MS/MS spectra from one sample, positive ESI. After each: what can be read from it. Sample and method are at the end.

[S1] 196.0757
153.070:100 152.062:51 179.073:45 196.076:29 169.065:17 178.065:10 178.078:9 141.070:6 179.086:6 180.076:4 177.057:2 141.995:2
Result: C13H10NO+; most likely C13H9NO as [M+H]+. No structure assigned. tR 8.8 min. Collision energy 55.
Annotated peaks: 141.070 = C11H9+; 152.062 = C12H8+•; 153.070 = C12H9+; 169.065 = C12H9O+; 178.065 = C13H8N+; 179.073 = C13H9N+•; 196.076 = C13H10NO+ precursor
Possible structures for C13H9NO [M+H]+ (probability): N-fluoren-9-ylidenehydroxylamine, ON=C1c2ccccc2-c2ccccc21: 0.13; 4-phenylbenzonitrile oxide, [O-][N+]#Cc1ccc(-c2ccccc2)cc1: 0.10; other: 0.77

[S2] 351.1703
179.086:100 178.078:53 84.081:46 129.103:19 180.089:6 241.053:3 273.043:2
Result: C21H23N2O3+; most likely C21H22N2O3 as [M+H]+. No structure assigned. Likely class: Fluorenes. tR 8.8 min. Collision energy 55.
Annotated peaks: 84.081 = C5H10N+; 129.103 = C6H13N2O+; 178.078 = C14H10+•; 179.086 = C14H11+
Possible structures (probability): 9H-fluoren-9-ylmethyl N-[(3S)-2-oxoazepan-3-yl]carbamate, O=C(NC1CCCCNC1=O)OCC1c2ccccc2-c2ccccc21 as [M+H]+: 0.43; Fmoc-Lys-OH, NCCCCC(NC(=O)OCC1c2ccccc2-c2ccccc21)C(=O)O as [M+H-H2O]+: 0.16; other: 0.41

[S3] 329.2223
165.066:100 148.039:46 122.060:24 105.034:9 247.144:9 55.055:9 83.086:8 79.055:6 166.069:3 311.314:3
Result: C20H29N2O2+; most likely C20H28N2O2 as [M+H]+. No structure assigned. Likely class: Benzene and substituted derivatives. tR 8.8 min. Collision energy 55.
Annotated peaks: 55.055 = C4H7+; 79.055 = C6H7+; 83.086 = C6H11+; 105.034 = C7H5O+; 122.060 = C7H8NO+; 148.039 = C8H6NO2+; 165.066 = C8H9N2O2+; 247.144 = C14H19N2O2+
Possible structures for C20H28N2O2 [M+H]+ (probability): 4-N,4-N-dicyclohexylbenzene-1,4-dicarboxamide, NC(=O)c1ccc(C(=O)N(C2CCCCC2)C2CCCCC2)cc1: 0.09; 3-N,3-N-dicyclohexylbenzene-1,3-dicarboxamide, NC(=O)c1cccc(C(=O)N(C2CCCCC2)C2CCCCC2)c1: 0.09; other: 0.82

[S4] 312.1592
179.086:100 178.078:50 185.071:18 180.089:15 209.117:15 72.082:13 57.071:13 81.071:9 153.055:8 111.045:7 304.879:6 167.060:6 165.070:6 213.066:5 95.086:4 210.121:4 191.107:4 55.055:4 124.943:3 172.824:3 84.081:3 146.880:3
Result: C19H22NO3+; most likely C19H21NO3 as [M+H]+. No structure assigned. Likely class: Fluorenes. tR 8.8 min. Collision energy 55.
Annotated peaks: 57.071 = C4H9+; 72.082 = C4H10N+; 81.071 = C6H9+; 111.045 = C6H7O2+; 153.055 = C8H9O3+; 165.070 = C13H9+; 178.078 = C14H10+•; 179.086 = C14H11+; 209.117 = C12H17O3+

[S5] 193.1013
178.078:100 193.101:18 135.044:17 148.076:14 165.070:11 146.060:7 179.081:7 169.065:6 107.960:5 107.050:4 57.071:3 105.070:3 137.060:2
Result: Ion formula C15H13+; adduct and structure open. tR 8.8 min. Collision energy 55.
Annotated peaks: 165.070 = C13H9+; 178.078 = C14H10+•; 193.101 = C15H13+ precursor
Possible structures for C15H14O [M+H-H2O]+ (probability): 10-methyl-9,10-dihydroanthracen-9-ol, CC1c2ccccc2C(O)c2ccccc21: 0.09; p-Methoxystilbene, COc1ccc(C=Cc2ccccc2)cc1: 0.07; other: 0.84

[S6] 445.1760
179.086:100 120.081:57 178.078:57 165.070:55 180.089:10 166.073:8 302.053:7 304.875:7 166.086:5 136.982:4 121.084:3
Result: C26H25N2O5+; most likely C26H24N2O5 as [M+H]+. No structure assigned. Likely class: Carboxylic acids and derivatives. tR 8.9 min. Collision energy 55.
Annotated peaks: 120.081 = C8H10N+; 165.070 = C13H9+; 166.086 = C9H12NO2+; 178.078 = C14H10+•; 179.086 = C14H11+
Possible structures for C26H24N2O5 [M+H]+ (probability): O=C(CNC(=O)OCC1c2ccccc2-c2ccccc21)NC(Cc1ccccc1)C(=O)O: 0.44; O=C(O)CNC(=O)C(Cc1ccccc1)NC(=O)OCC1c2ccccc2-c2ccccc21: 0.05; other: 0.51

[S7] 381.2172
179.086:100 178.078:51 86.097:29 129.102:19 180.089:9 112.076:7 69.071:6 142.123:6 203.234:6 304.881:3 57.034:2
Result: C23H29N2O3+; most likely C23H28N2O3 as [M+H]+. No structure assigned. Likely class: Fluorenes. tR 8.9 min. Collision energy 55.
Annotated peaks: 69.071 = C5H9+; 86.097 = C5H12N+; 112.076 = C6H10NO+; 129.102 = C6H13N2O+; 142.123 = C8H16NO+; 178.078 = C14H10+•; 179.086 = C14H11+
Possible structures for C23H28N2O3 [M+H]+ (probability): CCC(=O)NCCCCCNC(=O)OCC1c2ccccc2-c2ccccc21 (in silico): 0.21; other: 0.79

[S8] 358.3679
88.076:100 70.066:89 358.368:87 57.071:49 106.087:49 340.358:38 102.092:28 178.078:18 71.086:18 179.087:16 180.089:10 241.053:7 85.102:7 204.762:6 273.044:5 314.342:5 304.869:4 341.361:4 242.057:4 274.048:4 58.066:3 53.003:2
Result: Ion formula C22H48NO2+; adduct and structure open. tR 8.9 min. Collision energy 55.
Annotated peaks: 57.071 = C4H9+; 71.086 = C5H11+; 85.102 = C6H13+; 340.358 = C22H46NO+; 358.368 = C22H48NO2+ precursor

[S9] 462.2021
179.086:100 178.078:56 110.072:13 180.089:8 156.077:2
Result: Ion formula C26H28N3O5+; adduct and structure open. This ion alone may not settle the call. tR 8.9 min. Collision energy 55.
Annotated peaks: 110.072 = C5H8N3+; 178.078 = C14H10+•; 179.086 = C14H11+

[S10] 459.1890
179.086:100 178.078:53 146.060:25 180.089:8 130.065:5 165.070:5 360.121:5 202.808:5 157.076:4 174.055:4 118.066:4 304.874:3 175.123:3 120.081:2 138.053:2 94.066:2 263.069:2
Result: C25H28N2NaO5+; most likely C25H28N2O5 as [M+Na]+. No structure assigned. This ion alone may not settle the call. tR 8.9 min. Collision energy 55.
Annotated peaks: 118.066 = C8H8N+; 130.065 = C9H8N+; 146.060 = C9H8NO+; 157.076 = C10H9N2+; 165.070 = C13H9+; 174.055 = C10H8NO2+; 178.078 = C14H10+•; 179.086 = C14H11+

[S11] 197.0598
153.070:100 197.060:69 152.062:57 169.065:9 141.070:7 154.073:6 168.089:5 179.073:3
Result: Ion formula C13H9O2+; adduct and structure open. Likely class: Coumarins and derivatives. tR 8.9 min. Collision energy 55.
Annotated peaks: 141.070 = C11H9+; 152.062 = C12H8+•; 153.070 = C12H9+; 169.065 = C12H9O+; 197.060 = C13H9O2+ precursor

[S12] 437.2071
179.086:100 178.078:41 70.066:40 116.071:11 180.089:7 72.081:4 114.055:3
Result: C25H29N2O5+; most likely C25H28N2O5 as [M+H]+. No structure assigned. tR 9.0 min. Collision energy 55.
Annotated peaks: 70.066 = C4H8N+; 72.081 = C4H10N+; 116.071 = C5H10NO2+; 178.078 = C14H10+•; 179.086 = C14H11+
Possible structures for C25H28N2O5 [M+H]+ (probability): CC(C)C(NC(=O)OCC1c2ccccc2-c2ccccc21)C(=O)N1CCCC1C(=O)O: 0.33; CC(C)C(NC(=O)C1CCCN1C(=O)OCC1c2ccccc2-c2ccccc21)C(=O)O: 0.09; other: 0.58

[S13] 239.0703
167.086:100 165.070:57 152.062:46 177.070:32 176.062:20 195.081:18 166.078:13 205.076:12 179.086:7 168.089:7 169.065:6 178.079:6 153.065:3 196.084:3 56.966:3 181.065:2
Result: C15H11O3+; most likely C15H10O3 as [M+H]+. No structure assigned. tR 9.0 min. Collision energy 55.
Annotated peaks: 152.062 = C12H8+•; 165.070 = C13H9+; 166.078 = C13H10+•; 167.086 = C13H11+; 169.065 = C12H9O+; 176.062 = C14H8+•; 177.070 = C14H9+; 195.081 = C14H11O+

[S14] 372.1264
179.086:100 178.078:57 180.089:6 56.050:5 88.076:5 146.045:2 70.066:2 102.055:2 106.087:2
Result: Ion formula C20H22NO4S+; adduct and structure open. tR 9.2 min. Collision energy 55.
Annotated peaks: 56.050 = C3H6N+; 88.076 = C4H10NO+; 178.078 = C14H10+•; 179.086 = C14H11+

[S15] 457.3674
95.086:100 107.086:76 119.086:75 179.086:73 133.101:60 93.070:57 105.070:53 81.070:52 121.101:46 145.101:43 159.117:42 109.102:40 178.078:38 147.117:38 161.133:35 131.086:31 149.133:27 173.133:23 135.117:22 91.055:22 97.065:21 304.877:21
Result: Ion formula C30H49O3+; adduct and structure open. Likely class: Prenol lipids. tR 9.2 min. Collision energy 55.
Annotated peaks: 81.070 = C6H9+; 91.055 = C7H7+; 93.070 = C7H9+; 95.086 = C7H11+; 97.065 = C6H9O+; 105.070 = C8H9+; 107.086 = C8H11+; 109.102 = C8H13+; 119.086 = C9H11+; 121.101 = C9H13+; 131.086 = C10H11+; 133.101 = C10H13+; 135.117 = C10H15+; 145.101 = C11H13+; 147.117 = C11H15+; 149.133 = C11H17+; 159.117 = C12H15+; 161.133 = C12H17+; 173.133 = C13H17+; 178.078 = C14H10+•; 179.086 = C14H11+

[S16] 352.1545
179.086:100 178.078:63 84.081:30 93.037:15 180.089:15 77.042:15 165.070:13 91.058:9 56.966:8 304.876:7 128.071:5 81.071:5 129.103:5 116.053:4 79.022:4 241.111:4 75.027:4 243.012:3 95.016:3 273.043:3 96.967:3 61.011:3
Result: Ion formula C21H22NO4+; adduct and structure open. Likely class: Fluorenes. tR 9.2 min. Collision energy 55.
Annotated peaks: 81.071 = C6H9+; 84.081 = C5H10N+; 128.071 = C6H10NO2+; 165.070 = C13H9+; 178.078 = C14H10+•; 179.086 = C14H11+

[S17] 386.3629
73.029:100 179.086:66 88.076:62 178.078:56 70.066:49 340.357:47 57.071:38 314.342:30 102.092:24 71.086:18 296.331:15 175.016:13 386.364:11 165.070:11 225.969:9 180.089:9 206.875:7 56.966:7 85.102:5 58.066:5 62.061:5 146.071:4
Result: Ion formula C23H48NO3+; adduct and structure open. tR 9.2 min. Collision energy 55.
Annotated peaks: 57.071 = C4H9+; 58.066 = C3H8N+; 62.061 = C2H8NO+; 70.066 = C4H8N+; 71.086 = C5H11+; 73.029 = C3H5O2+; 85.102 = C6H13+; 88.076 = C4H10NO+; 102.092 = C5H12NO+; 314.342 = C20H44NO+; 386.364 = C23H48NO3+ precursor

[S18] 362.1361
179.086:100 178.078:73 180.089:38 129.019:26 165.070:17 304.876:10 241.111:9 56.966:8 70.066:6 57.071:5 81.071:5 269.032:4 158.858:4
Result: Ion formula C20H21NNaO4+; adduct and structure open. This ion alone may not settle the call. tR 9.2 min. Collision energy 55.
Annotated peaks: 57.071 = C4H9+; 70.066 = C4H8N+; 81.071 = C6H9+; 129.019 = C5H5O4+; 165.070 = C13H9+; 178.078 = C14H10+•; 179.086 = C14H11+

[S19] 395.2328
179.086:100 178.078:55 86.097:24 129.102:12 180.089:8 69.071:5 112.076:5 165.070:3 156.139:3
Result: Ion formula C24H31N2O3+; adduct and structure open. Likely class: Fluorenes. tR 9.3 min. Collision energy 55.
Annotated peaks: 69.071 = C5H9+; 86.097 = C5H12N+; 112.076 = C6H10NO+; 129.102 = C6H13N2O+; 178.078 = C14H10+•; 179.086 = C14H11+

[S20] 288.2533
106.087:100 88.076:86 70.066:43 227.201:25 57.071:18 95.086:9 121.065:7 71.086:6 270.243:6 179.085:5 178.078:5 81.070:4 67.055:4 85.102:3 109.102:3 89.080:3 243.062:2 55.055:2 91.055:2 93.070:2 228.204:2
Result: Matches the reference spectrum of Lauryl diethanolamide. Formula C16H33NO3, ion [M+H]+, structure CCCCCCCCCCCC(=O)N(CCO)CCO. Chain isomers are possible. (Lipids and lipid-like molecules / Fatty Acyls). tR 9.3 min. Collision energy 55.
Annotated peaks: 55.055 = C4H7+; 57.071 = C4H9+; 67.055 = C5H7+; 70.066 = C4H8N+; 71.086 = C5H11+; 81.070 = C6H9+; 88.076 = C4H10NO+; 95.086 = C7H11+; 106.087 = C4H12NO2+; 109.102 = C8H13+; 227.201 = C14H27O2+

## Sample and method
Organism or sample type: Bacteroides thetaiotaomicron
Acquired on: Thermo Q-Exactive HF
Treatment: 13C-labelled inulin tracer
Time: 24 h
Strain: ATCC 29148
Method: Fmoc-derivatization-LC-HRMS
Material: microbial cells
Sample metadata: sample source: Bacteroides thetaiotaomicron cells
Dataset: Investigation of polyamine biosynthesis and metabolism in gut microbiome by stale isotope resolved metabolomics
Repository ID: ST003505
